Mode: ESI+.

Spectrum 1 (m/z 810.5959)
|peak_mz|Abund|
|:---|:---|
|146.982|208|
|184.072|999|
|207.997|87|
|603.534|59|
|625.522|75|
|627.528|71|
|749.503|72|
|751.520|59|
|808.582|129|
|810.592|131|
Ion formula C44H86NNaO8P+; adduct and structure open. Class: Glycerophospholipids. Retention 12.0 min.
Peak formulas, by exact mass: 146.982 C2H5NaO4P+ | 207.997 C3H8NNaO6P+ | 603.534 C39H71O4+ | 627.528 C39H72NaO4+ | 751.520 C41H77NaO8P+ loss of C3H9N | 810.592 C44H86NNaO8P+ (precursor)

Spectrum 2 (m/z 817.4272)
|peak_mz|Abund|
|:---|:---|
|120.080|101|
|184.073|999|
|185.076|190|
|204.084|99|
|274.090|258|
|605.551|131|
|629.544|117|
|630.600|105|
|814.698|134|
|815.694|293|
Unknown. Retention 13.5 min.

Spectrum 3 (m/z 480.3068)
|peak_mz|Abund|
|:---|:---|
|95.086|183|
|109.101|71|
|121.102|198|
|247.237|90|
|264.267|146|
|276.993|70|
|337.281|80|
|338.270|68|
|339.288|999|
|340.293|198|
[M+H]+ of LPE 18:1, C23H46NO7P (rule-based lipid annotation). Retention 13.3 min.
Peak formulas, by exact mass: 95.086 C7H11+ | 109.101 C8H13+ | 121.102 C9H13+ | 264.267 C18H34N+ | 339.288 C21H39O3+

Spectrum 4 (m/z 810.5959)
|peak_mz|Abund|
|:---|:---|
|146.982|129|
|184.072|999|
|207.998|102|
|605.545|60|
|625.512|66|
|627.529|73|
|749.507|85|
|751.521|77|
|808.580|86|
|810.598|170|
Ion formula C44H86NNaO8P+; adduct and structure open. Class: Glycerophospholipids. Retention 12.5 min.
Peak formulas, by exact mass: 146.982 C2H5NaO4P+ | 207.998 C3H8NNaO6P+ | 627.529 C39H72NaO4+ | 751.521 C41H77NaO8P+ loss of C3H9N | 810.598 C44H86NNaO8P+ (precursor)

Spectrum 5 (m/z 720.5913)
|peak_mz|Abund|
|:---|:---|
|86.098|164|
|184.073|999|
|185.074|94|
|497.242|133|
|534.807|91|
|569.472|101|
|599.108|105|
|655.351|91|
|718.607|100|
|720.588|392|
Lipid: PC O-32:0 (C40H82NO7P, [M+H]+). Retention 13.6 min.

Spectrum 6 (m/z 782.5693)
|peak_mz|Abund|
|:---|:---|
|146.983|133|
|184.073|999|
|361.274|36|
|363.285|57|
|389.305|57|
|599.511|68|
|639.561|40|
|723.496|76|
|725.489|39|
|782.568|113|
Ion formula C42H82NNaO8P+; adduct and structure open. Class: Glycerophospholipids. Retention 12.0 min.
Peak formulas, by exact mass: 146.983 C4H4O4P+ | 363.285 C21H40NaO3+ | 389.305 C25H41O3+ | 599.511 C34H73NaO4P+ | 782.568 C42H82NNaO8P+ (precursor)

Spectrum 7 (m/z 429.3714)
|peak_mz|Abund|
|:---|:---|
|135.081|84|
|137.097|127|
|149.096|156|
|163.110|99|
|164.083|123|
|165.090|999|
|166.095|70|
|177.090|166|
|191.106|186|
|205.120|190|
Ion formula C29H49O2+; adduct and structure open. Class: Prenol lipids. Retention 11.8 min.
Peak formulas, by exact mass: 149.096 C10H13O+ | 163.110 C11H15O+ | 164.083 C10H12O2+• | 165.090 C10H13O2+ | 177.090 C11H13O2+ | 191.106 C12H15O2+
Chance of each structure for C29H48O2 [M+H]+: Cc1c(C)c2c(c(C)c1O)CCC(C)(C=CCC(C)CCCC(C)CCCC(C)C)O2 0.26 | none of these 0.74

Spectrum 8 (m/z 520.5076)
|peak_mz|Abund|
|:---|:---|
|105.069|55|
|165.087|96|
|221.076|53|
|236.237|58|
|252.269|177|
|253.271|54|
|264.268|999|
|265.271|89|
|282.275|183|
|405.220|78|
Head-group and chain ions give ceramide: Cer 18:1;O2/16:0, C34H67NO3, [M+H-H2O]+. Retention 12.7 min.
Peak formulas, by exact mass: 105.069 C8H9+ | 236.237 C16H30N+ | 264.268 C18H34N+

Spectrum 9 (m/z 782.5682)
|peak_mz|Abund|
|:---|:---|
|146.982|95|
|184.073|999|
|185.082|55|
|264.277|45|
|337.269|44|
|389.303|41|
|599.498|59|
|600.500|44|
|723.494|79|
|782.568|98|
Ion formula C42H82NNaO8P+; adduct and structure open. Class: Glycerophospholipids. Retention 12.6 min.
Peak formulas, by exact mass: 146.982 C2H5NaO4P+ | 337.269 C19H38NaO3+ | 723.494 C39H73NaO8P+ loss of C3H9N | 782.568 C42H82NNaO8P+ (precursor)

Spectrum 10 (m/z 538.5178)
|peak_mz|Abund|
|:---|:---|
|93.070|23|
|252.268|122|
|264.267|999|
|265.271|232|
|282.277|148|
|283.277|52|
Head-group and chain ions give ceramide: Cer 18:1;O2/16:0, C34H67NO3, [M+H]+. Retention 12.7 min.
Peak formulas, by exact mass: 252.268 C17H34N+ | 264.267 C18H34N+

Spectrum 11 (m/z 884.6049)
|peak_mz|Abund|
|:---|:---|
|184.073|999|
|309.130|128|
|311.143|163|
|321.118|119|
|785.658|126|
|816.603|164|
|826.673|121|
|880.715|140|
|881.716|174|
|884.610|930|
No confident match or formula. Retention 12.6 min.

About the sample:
Source: Homo sapiens
Instrument: maXis
Sample metadata: material: sputum; extract: ethyl acetate and methanol; clinical group: cystic fibrosis; method: Bruker maXis Impact II, C18 reversed-phase LC-MS/MS
Data set: Longitudinal CF Sputum Samples
Accession: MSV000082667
